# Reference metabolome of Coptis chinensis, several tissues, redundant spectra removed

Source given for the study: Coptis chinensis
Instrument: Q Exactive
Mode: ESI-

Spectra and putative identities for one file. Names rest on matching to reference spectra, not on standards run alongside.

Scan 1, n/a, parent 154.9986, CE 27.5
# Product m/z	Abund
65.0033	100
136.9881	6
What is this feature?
Likely formula C6H4O5 ([M-H]-, ion C6H3O5-). Confidence 0.92.
Assigned peaks: 65.0033 = C4HO- (C2H2O4 lost)

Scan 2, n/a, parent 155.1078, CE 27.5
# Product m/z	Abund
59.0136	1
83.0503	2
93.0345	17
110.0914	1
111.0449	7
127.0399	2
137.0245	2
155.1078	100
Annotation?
Ion formula C9H15O2-; adduct and structure open. Confidence 1.00.
Assigned peaks: 155.1078 = C9H15O2- precursor; 111.0449 = C6H7O2- (C3H8 lost); 93.0345 = C6H5O- (C3H10O lost); 83.0503 = C5H7O- (C4H8O lost); 59.0136 = C2H3O2- (C7H12 lost)

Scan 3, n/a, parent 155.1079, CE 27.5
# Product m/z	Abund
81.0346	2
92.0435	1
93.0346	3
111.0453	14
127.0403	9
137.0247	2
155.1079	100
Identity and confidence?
Ion formula C9H15O2-; adduct and structure open. Confidence 1.00.
Assigned peaks: 155.1079 = C9H15O2- precursor; 111.0453 = C6H7O2- (C3H8 lost); 93.0346 = C6H5O- (C3H10O lost); 81.0346 = C5H5O- (C4H10O lost)

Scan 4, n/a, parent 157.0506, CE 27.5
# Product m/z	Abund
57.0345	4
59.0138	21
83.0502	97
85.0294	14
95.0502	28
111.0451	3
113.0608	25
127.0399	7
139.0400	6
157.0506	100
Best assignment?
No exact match. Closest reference: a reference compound, CCC(C)(O)C1(C(=O)O)COC(=O)C1 ([M-H]- 201.0768), shifted by -44.0262 (-C2H4O). Formula C7H10O4, [M-H]-. Treat the relationship as a lead only.
Assigned peaks: 157.0506 = C7H9O4- precursor; 139.0400 = C7H7O3- (H2O lost); 113.0608 = C6H9O2- (CO2 lost); 111.0451 = C6H7O2- (CH2O2 lost); 95.0502 = C6H7O- (CH2O3 lost); 83.0502 = C5H7O- (C2H2O3 lost); 59.0138 = C2H3O2- (C5H6O2 lost); 57.0345 = C3H5O-

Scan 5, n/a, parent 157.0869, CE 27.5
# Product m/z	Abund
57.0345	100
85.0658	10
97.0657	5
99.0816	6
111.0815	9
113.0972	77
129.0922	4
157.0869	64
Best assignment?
Ion formula C8H13O3-; adduct and structure open. Confidence 1.00.
Assigned peaks: 157.0869 = C8H13O3- precursor; 113.0972 = C7H13O- (CO2 lost); 111.0815 = C7H11O- (CH2O2 lost); 99.0816 = C6H11O- (C2H2O2 lost); 97.0657 = C6H9O- (C2H4O2 lost); 85.0658 = C5H9O- (C3H4O2 lost); 57.0345 = C3H5O-

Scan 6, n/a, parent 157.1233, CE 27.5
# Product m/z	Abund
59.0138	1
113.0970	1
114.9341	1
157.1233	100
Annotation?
Likely formula C9H18O2 ([M-H]-, ion C9H17O2-). Confidence 1.00.
Assigned peaks: 157.1233 = C9H17O2- precursor; 113.0970 = C7H13O- (C2H4O lost); 59.0138 = C2H3O2- (C7H14 lost)
Candidates for C9H18O2 [M-H]-, with the chance of each: 4-Methyl-octanoic Acid, CCCCC(C)CCC(=O)O (0.13); 7-methyloctanoic acid, CC(C)CCCCCC(=O)O (0.04); 3,5,5-trimethyl-hexanoic acid, CC(CC(=O)O)CC(C)(C)C (0.04); something else (0.79)

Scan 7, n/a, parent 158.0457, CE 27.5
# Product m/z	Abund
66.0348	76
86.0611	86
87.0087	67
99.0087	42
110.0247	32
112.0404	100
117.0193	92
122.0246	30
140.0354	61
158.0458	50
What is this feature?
Ion formula C6H8NO4-; adduct and structure open. Confidence 0.99.
Assigned peaks: 158.0458 = C6H8NO4- precursor; 140.0354 = C6H6NO3- (H2O lost); 122.0246 = C6H4NO2- (2 H2O lost); 117.0193 = C4H5O4- (C2H3N lost); 112.0404 = C5H6NO2- (CH2O2 lost); 110.0247 = C5H4NO2- (CH4O2 lost); 99.0087 = C4H3O3- (C2H5NO lost); 87.0087 = C3H3O3- (C3H5NO lost); 86.0611 = C4H8NO- (C2O3 lost); 66.0348 = C4H4N- (C2H4O4 lost)

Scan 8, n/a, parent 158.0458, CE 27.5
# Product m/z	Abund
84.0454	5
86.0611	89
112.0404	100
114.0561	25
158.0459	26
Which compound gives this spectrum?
Ion formula C6H8NO4-; adduct and structure open. Confidence 1.00.
Assigned peaks: 158.0459 = C6H8NO4- precursor; 114.0561 = C5H8NO2- (CO2 lost); 112.0404 = C5H6NO2- (CH2O2 lost); 86.0611 = C4H8NO- (C2O3 lost); 84.0454 = C4H6NO- (C2H2O3 lost)

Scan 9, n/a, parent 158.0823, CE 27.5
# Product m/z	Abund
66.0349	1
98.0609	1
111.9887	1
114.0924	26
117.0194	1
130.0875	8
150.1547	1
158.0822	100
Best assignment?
Likely formula C7H13NO3 ([M-H]-, ion C7H12NO3-). Class: Carboxylic acids and derivatives. Confidence 0.98.
Assigned peaks: 158.0822 = C7H12NO3- precursor; 130.0875 = C6H12NO2- (CO lost); 114.0924 = C6H12NO- (CO2 lost); 98.0609 = C5H8NO- (C2H4O2 lost)
Candidates for C7H13NO3 [M-H]-, with the chance of each: 2-formamido-4-methylpentanoic acid, CC(C)CC(NC=O)C(=O)O (0.19); 2-formamido-3-methylpentanoic acid, CCC(C)C(NC=O)C(=O)O (0.10); 3-amino-5-methyl-2-oxohexanoic acid, CC(C)CC(N)C(=O)C(=O)O (0.09); 2-[formyl(methyl)amino]pentanoic acid, CCCC(C(=O)O)N(C)C=O (0.05); something else (0.57)

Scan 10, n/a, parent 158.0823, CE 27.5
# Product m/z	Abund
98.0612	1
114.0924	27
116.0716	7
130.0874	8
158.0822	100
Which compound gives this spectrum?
Likely formula C7H13NO3 ([M-H]-, ion C7H12NO3-). Class: Carboxylic acids and derivatives. Confidence 0.99.
Assigned peaks: 158.0822 = C7H12NO3- precursor; 130.0874 = C6H12NO2- (CO lost); 116.0716 = C5H10NO2- (C2H2O lost); 114.0924 = C6H12NO- (CO2 lost)
Candidates for C7H13NO3 [M-H]-, with the chance of each: 2-formamido-4-methylpentanoic acid, CC(C)CC(NC=O)C(=O)O (0.19); 2-formamido-3-methylpentanoic acid, CCC(C)C(NC=O)C(=O)O (0.10); 3-amino-5-methyl-2-oxohexanoic acid, CC(C)CC(N)C(=O)C(=O)O (0.09); 2-[formyl(methyl)amino]pentanoic acid, CCCC(C(=O)O)N(C)C=O (0.05); something else (0.57)

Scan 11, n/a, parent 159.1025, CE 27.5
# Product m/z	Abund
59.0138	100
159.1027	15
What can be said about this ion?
Ion formula C8H15O3-; adduct and structure open. Confidence 1.00.
Assigned peaks: 159.1027 = C8H15O3- precursor; 59.0138 = C2H3O2-

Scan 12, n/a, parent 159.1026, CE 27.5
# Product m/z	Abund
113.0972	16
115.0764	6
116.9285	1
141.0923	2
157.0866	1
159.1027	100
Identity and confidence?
Ion formula C8H15O3-; adduct and structure open. Confidence 1.00.
Assigned peaks: 159.1027 = C8H15O3- precursor; 141.0923 = C8H13O2- (H2O lost); 115.0764 = C6H11O2- (C2H4O lost); 113.0972 = C7H13O- (CH2O2 lost)

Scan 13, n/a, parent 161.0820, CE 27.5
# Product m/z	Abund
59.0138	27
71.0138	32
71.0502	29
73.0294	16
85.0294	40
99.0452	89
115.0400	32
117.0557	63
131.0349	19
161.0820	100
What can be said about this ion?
Ion formula C7H13O4-; adduct and structure open. Confidence 1.00.
Assigned peaks: 161.0820 = C7H13O4- precursor; 131.0349 = C5H7O4- (C2H6 lost); 117.0557 = C5H9O3- (C2H4O lost); 115.0400 = C5H7O3- (C2H6O lost); 99.0452 = C5H7O2- (C2H6O2 lost); 85.0294 = C4H5O2- (C3H8O2 lost); 73.0294 = C3H5O2- (C4H8O2 lost); 71.0502 = C4H7O- (C3H6O3 lost); 71.0138 = C3H3O2- (C4H10O2 lost); 59.0138 = C2H3O2-

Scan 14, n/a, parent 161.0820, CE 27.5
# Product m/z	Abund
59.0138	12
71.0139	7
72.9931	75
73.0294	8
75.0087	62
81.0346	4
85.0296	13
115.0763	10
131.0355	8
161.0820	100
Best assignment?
Ion formula C7H13O4-; adduct and structure open. Confidence 1.00.
Assigned peaks: 161.0820 = C7H13O4- precursor; 131.0355 = C5H7O4- (C2H6 lost); 115.0763 = C6H11O2- (CH2O2 lost); 85.0296 = C4H5O2- (C3H8O2 lost); 81.0346 = C5H5O- (C2H8O3 lost); 75.0087 = C2H3O3- (C5H10O lost); 73.0294 = C3H5O2- (C4H8O2 lost); 72.9931 = C2HO3- (C5H12O lost); 71.0139 = C3H3O2- (C4H10O2 lost); 59.0138 = C2H3O2-

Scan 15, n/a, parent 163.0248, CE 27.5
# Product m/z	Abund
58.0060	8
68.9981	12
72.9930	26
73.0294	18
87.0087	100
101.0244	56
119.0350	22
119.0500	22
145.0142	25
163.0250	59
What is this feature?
Ion formula C5H7O6-; adduct and structure open. Class: Organooxygen compounds. Confidence 1.00.
Assigned peaks: 163.0250 = C5H7O6- precursor; 145.0142 = C5H5O5- (H2O lost); 119.0350 = C4H7O4- (CO2 lost); 101.0244 = C4H5O3- (CH2O3 lost); 87.0087 = C3H3O3- (C2H4O3 lost); 73.0294 = C3H5O2- (C2H2O4 lost); 72.9930 = C2HO3- (C3H6O3 lost); 68.9981 = C3HO2- (C2H6O4 lost)

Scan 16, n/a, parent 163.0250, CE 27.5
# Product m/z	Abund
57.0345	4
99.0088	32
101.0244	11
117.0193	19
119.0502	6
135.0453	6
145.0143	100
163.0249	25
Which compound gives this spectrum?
Ion formula C5H7O6-; adduct and structure open. Confidence 1.00.
Assigned peaks: 163.0249 = C5H7O6- precursor; 145.0143 = C5H5O5- (H2O lost); 117.0193 = C4H5O4- (CH2O2 lost); 101.0244 = C4H5O3- (CH2O3 lost); 99.0088 = C4H3O3- (CH2O2 + H2O lost)

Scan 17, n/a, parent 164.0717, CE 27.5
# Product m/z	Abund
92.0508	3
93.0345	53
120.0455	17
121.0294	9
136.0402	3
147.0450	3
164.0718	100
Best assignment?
Likely formula C9H11NO2 ([M-H]-, ion C9H10NO2-). Confidence 1.00.
Assigned peaks: 164.0718 = C9H10NO2- precursor; 147.0450 = C9H7O2- (NH3 lost); 136.0402 = C7H6NO2- (C2H4 lost); 121.0294 = C7H5O2- (C2H5N lost); 120.0455 = C7H6NO- (C2H4O lost); 93.0345 = C6H5O- (C3H5NO lost); 92.0508 = C6H6N- (C3H4O2 lost)
Candidates for C9H11NO2 [M-H]-, with the chance of each: Phenylalanine, NC(Cc1ccccc1)C(=O)O (0.20); Methyl 2-amino-2-phenylacetate, COC(=O)C(N)c1ccccc1 (0.03); something else (0.77)

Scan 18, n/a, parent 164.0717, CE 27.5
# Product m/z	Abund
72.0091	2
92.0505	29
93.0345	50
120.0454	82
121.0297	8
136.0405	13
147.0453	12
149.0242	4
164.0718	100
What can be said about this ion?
Likely formula C9H11NO2 ([M-H]-, ion C9H10NO2-). Confidence 1.00.
Assigned peaks: 164.0718 = C9H10NO2- precursor; 147.0453 = C9H7O2- (NH3 lost); 136.0405 = C7H6NO2- (C2H4 lost); 121.0297 = C7H5O2- (C2H5N lost); 120.0454 = C7H6NO- (C2H4O lost); 93.0345 = C6H5O- (C3H5NO lost); 92.0505 = C6H6N- (C3H4O2 lost)
Candidates for C9H11NO2 [M-H]-, with the chance of each: Phenylalanine, NC(Cc1ccccc1)C(=O)O (0.20); Methyl 2-amino-2-phenylacetate, COC(=O)C(N)c1ccccc1 (0.03); something else (0.77)

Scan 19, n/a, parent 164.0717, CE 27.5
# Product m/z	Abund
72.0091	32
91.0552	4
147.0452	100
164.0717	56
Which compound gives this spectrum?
[M-H]- of C9H11NO2: Phenylalanine, NC(Cc1ccccc1)C(=O)O. Class: Carboxylic acids and derivatives. Confidence 0.97.
Assigned peaks: 164.0717 = C9H10NO2- precursor; 147.0452 = C9H7O2- (NH3 lost); 91.0552 = C7H7- (*Cc1ccccc1); 72.0091 = C2H2NO2- (C7H8 lost)
Candidates for C9H11NO2 [M-H]-, with the chance of each: Phenylalanine, NC(Cc1ccccc1)C(=O)O (0.97); something else (0.03)

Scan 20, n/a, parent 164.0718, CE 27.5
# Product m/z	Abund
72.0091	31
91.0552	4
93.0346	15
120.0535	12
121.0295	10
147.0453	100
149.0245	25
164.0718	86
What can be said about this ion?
[M-H]- of C9H11NO2: Phenylalanine, NC(Cc1ccccc1)C(=O)O. Class: Carboxylic acids and derivatives. Confidence 0.93.
Assigned peaks: 164.0718 = C9H10NO2- precursor; 147.0453 = C9H7O2- (NH3 lost); 121.0295 = C7H5O2- (C2H5N lost); 93.0346 = C6H5O- (C3H5NO lost); 91.0552 = C7H7- (*Cc1ccccc1); 72.0091 = C2H2NO2- (C7H8 lost)
Candidates for C9H11NO2 [M-H]-, with the chance of each: Phenylalanine, NC(Cc1ccccc1)C(=O)O (0.93); something else (0.07)

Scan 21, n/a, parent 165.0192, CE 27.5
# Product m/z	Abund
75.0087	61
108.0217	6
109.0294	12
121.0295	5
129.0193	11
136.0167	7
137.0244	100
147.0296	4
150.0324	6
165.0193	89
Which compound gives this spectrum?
Likely formula C8H6O4 ([M-H]-, ion C8H5O4-). Confidence 0.94.
Assigned peaks: 165.0193 = C8H5O4- precursor; 137.0244 = C7H5O3- (CO lost); 121.0295 = C7H5O2- (CO2 lost); 109.0294 = C6H5O2- (C2O2 lost)
Candidates for C8H6O4 [M-H]-, with the chance of each: 4,5-dihydroxyphthalaldehyde, O=Cc1cc(O)c(O)cc1C=O (0.08); 2,5-dihydroxybenzene-1,3-dicarbaldehyde, O=Cc1cc(O)cc(C=O)c1O (0.08); something else (0.84)

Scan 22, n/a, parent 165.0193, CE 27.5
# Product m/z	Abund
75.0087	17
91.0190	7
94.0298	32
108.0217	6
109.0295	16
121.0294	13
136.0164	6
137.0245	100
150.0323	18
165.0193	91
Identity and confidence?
Likely formula C8H6O4 ([M-H]-, ion C8H5O4-). Confidence 0.95.
Assigned peaks: 165.0193 = C8H5O4- precursor; 137.0245 = C7H5O3- (CO lost); 121.0294 = C7H5O2- (CO2 lost); 109.0295 = C6H5O2- (C2O2 lost)
Candidates for C8H6O4 [M-H]-, with the chance of each: 4,5-dihydroxyphthalaldehyde, O=Cc1cc(O)c(O)cc1C=O (0.08); 2,5-dihydroxybenzene-1,3-dicarbaldehyde, O=Cc1cc(O)cc(C=O)c1O (0.08); something else (0.84)

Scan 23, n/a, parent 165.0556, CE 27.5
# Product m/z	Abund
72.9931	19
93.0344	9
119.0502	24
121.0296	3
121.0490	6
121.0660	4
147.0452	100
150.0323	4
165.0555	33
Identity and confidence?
C9H10O3, seen as [M-H]-. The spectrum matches 3-phenyllactic acid, C(c1ccccc1)C(O)C(=O)O (MSI level 2). Ambiguous: Tropic acid (O=C(O)C(CO)c1ccccc1) fits too.
Assigned peaks: 165.0555 = C9H9O3- precursor; 147.0452 = C9H7O2- (H2O lost); 119.0502 = C8H7O- (CH2O2 lost); 72.9931 = C2HO3- (C7H8 lost)

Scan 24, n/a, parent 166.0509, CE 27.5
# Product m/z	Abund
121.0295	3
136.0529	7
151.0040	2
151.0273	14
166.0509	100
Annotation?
Likely formula C8H9NO3 ([M-H]-, ion C8H8NO3-). Confidence 0.97.
Assigned peaks: 166.0509 = C8H8NO3- precursor; 151.0273 = C7H5NO3-•; 121.0295 = C7H5O2- (CH3NO lost)

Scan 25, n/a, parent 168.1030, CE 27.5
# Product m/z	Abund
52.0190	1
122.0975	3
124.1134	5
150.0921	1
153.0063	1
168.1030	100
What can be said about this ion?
Ion formula C9H14NO2-; adduct and structure open. Confidence 1.00.
Assigned peaks: 168.1030 = C9H14NO2- precursor; 150.0921 = C9H12NO- (H2O lost); 124.1134 = C8H14N- (CO2 lost); 122.0975 = C8H12N- (CH2O2 lost); 52.0190 = C3H2N-

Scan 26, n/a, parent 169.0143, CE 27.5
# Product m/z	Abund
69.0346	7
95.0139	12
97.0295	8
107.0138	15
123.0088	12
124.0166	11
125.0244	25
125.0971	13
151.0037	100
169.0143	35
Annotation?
Ion formula C7H5O5-; adduct and structure open. Confidence 1.00.
Assigned peaks: 169.0143 = C7H5O5- precursor; 125.0244 = C6H5O3- (CO2 lost); 124.0166 = C6H4O3-•; 97.0295 = C5H5O2- (C2O3 lost); 95.0139 = C5H3O2- (C2H2O3 lost); 69.0346 = C4H5O- (C3O4 lost)

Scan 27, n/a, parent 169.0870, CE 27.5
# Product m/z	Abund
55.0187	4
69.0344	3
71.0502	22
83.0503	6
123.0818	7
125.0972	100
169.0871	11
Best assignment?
Level 4: C9H13O3-.
Assigned peaks: 169.0871 = C9H13O3- precursor; 125.0972 = C8H13O- (CO2 lost); 123.0818 = C8H11O- (CH2O2 lost); 83.0503 = C5H7O- (C4H6O2 lost); 71.0502 = C4H7O- (C5H6O2 lost); 55.0187 = C3H3O-

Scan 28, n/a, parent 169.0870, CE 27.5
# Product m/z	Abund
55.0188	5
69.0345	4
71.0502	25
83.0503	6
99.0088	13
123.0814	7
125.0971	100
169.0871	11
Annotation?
Formula only (level 4): ion C9H13O3-; adduct uncertain.
Assigned peaks: 169.0871 = C9H13O3- precursor; 125.0971 = C8H13O- (CO2 lost); 123.0814 = C8H11O- (CH2O2 lost); 99.0088 = C4H3O3- (C5H10 lost); 83.0503 = C5H7O- (C4H6O2 lost); 71.0502 = C4H7O- (C5H6O2 lost); 55.0188 = C3H3O-

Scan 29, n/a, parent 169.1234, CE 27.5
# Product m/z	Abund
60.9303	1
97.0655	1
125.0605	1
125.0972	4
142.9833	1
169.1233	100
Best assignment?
Likely formula C10H18O2 ([M-H]-, ion C10H17O2-). Confidence 0.98.
Assigned peaks: 169.1233 = C10H17O2- precursor; 125.0972 = C8H13O- (C2H4O lost); 125.0605 = C7H9O2- (C3H8 lost); 97.0655 = C6H9O- (C4H8O lost)
Candidates for C10H18O2 [M-H]-, with the chance of each: Citronellic acid, CC(C)=CCCC(C)CC(=O)O (0.37); something else (0.63)

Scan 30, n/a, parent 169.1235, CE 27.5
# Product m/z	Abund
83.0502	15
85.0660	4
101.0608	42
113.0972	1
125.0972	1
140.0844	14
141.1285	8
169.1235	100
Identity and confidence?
Likely formula C10H18O2 ([M-H]-, ion C10H17O2-). Confidence 0.97.
Assigned peaks: 169.1235 = C10H17O2- precursor; 141.1285 = C9H17O- (CO lost); 101.0608 = C5H9O2- (C5H8 lost); 85.0660 = C5H9O- (C5H8O lost); 83.0502 = C5H7O- (C5H10O lost)

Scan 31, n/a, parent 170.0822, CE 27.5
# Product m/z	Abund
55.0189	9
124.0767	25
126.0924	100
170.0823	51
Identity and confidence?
Ion formula C8H12NO3-; adduct and structure open. Confidence 1.00.
Assigned peaks: 170.0823 = C8H12NO3- precursor; 126.0924 = C7H12NO- (CO2 lost); 124.0767 = C7H10NO- (CH2O2 lost); 55.0189 = C3H3O-

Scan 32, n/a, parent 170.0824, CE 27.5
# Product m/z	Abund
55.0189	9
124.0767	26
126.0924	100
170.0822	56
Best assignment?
Ion formula C8H12NO3-; adduct and structure open. Confidence 1.00.
Assigned peaks: 170.0822 = C8H12NO3- precursor; 126.0924 = C7H12NO- (CO2 lost); 124.0767 = C7H10NO- (CH2O2 lost); 55.0189 = C3H3O-

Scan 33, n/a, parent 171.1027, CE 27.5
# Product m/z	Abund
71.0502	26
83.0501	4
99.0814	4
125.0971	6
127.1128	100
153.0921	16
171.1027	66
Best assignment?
Ion formula C9H15O3-; adduct and structure open. Class: Fatty Acyls. Confidence 1.00.
Assigned peaks: 171.1027 = C9H15O3- precursor; 153.0921 = C9H13O2- (H2O lost); 127.1128 = C8H15O- (CO2 lost); 125.0971 = C8H13O- (CH2O2 lost); 99.0814 = C6H11O- (C3H4O2 lost); 83.0501 = C5H7O- (C4H8O2 lost); 71.0502 = C4H7O-

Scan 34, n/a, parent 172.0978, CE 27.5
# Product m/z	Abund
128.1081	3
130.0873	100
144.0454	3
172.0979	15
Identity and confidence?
Likely formula C8H15NO3 ([M-H]-, ion C8H14NO3-). Confidence 1.00.
Assigned peaks: 172.0979 = C8H14NO3- precursor; 130.0873 = C6H12NO2- (C2H2O lost)
Candidates for C8H15NO3 [M-H]-, with the chance of each: N-acetyl-l-leucine, CC(=O)NC(CC(C)C)C(=O)O (0.31); N-Acetyl-allo-isoleucine, CCC(C)C(NC(C)=O)C(=O)O (0.07); N-acetyl-d-norleucine, CCCCC(NC(C)=O)C(=O)O (0.04); something else (0.58)

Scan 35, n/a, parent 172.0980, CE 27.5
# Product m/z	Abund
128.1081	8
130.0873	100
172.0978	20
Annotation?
Likely formula C8H15NO3 ([M-H]-, ion C8H14NO3-). Confidence 1.00.
Assigned peaks: 172.0978 = C8H14NO3- precursor; 130.0873 = C6H12NO2- (C2H2O lost); 128.1081 = C7H14NO- (CO2 lost)
Candidates for C8H15NO3 [M-H]-, with the chance of each: N-acetyl-l-leucine, CC(=O)NC(CC(C)C)C(=O)O (0.31); N-Acetyl-allo-isoleucine, CCC(C)C(NC(C)=O)C(=O)O (0.07); N-acetyl-d-norleucine, CCCCC(NC(C)=O)C(=O)O (0.04); something else (0.58)

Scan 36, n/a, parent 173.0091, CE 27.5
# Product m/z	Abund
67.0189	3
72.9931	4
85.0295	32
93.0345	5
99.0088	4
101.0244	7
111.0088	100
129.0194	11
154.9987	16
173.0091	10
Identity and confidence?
Likely formula C6H6O6 ([M-H]-, ion C6H5O6-). Confidence 0.97.
Assigned peaks: 173.0091 = C6H5O6- precursor; 129.0194 = C5H5O4- (CO2 lost); 111.0088 = C5H3O3- (CH2O3 lost); 101.0244 = C4H5O3- (C2O3 lost); 99.0088 = C4H3O3- (C2H2O3 lost); 85.0295 = C4H5O2- (C2O4 lost); 72.9931 = C2HO3-
Candidates, with the chance of each: 5-oxooxolane-2,3-dicarboxylic acid, O=C1CC(C(=O)O)C(C(=O)O)O1 as [M-H]- (0.25); Citric acid, O=C(O)CC(O)(CC(=O)O)C(=O)O as [M-H-H2O]- (0.12); O=C1OC2C(O)C(=O)OC2C1O as [M-H]- (0.06); 7,8-dihydroxy-2,5-dioxabicyclo[2.2.2]octane-3,6-dione, O=C1OC2C(=O)OC1C(O)C2O as [M-H]- (0.06); 3-(carboxymethyl)-4-oxooxetane-2-carboxylic acid, O=C(O)CC1C(=O)OC1C(=O)O as [M-H]- (0.05); something else (0.46)

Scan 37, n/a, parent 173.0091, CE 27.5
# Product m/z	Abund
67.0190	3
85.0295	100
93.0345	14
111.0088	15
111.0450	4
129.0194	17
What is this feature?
Likely formula C6H6O6 ([M-H]-, ion C6H5O6-). Confidence 0.95.
Assigned peaks: 129.0194 = C5H5O4- (CO2 lost); 111.0088 = C5H3O3- (CH2O3 lost); 85.0295 = C4H5O2- (C2O4 lost)
Candidates for C6H6O6 [M-H]-, with the chance of each: 2-(3,6-dioxo-1,4-dioxan-2-yl)acetic acid, O=C(O)CC1OC(=O)COC1=O (0.08); Aconitic acid, O=C(O)C=C(CC(=O)O)C(=O)O (0.08); 3-(carboxymethyl)-4-oxooxetane-2-carboxylic acid, O=C(O)CC1C(=O)OC1C(=O)O (0.05); something else (0.79)

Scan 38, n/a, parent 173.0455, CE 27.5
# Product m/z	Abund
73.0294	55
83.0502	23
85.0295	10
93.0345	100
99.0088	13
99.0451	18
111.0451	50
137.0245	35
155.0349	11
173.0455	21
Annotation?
Ion formula C7H9O5-; adduct and structure open. Confidence 1.00.
Assigned peaks: 173.0455 = C7H9O5- precursor; 155.0349 = C7H7O4- (H2O lost); 137.0245 = C7H5O3- (2 H2O lost); 111.0451 = C6H7O2- (CH2O3 lost); 99.0451 = C5H7O2- (C2H2O3 lost); 99.0088 = C4H3O3- (C3H6O2 lost); 93.0345 = C6H5O- (CH4O4 lost); 85.0295 = C4H5O2- (C3H4O3 lost); 83.0502 = C5H7O- (C2H2O4 lost); 73.0294 = C3H5O2-
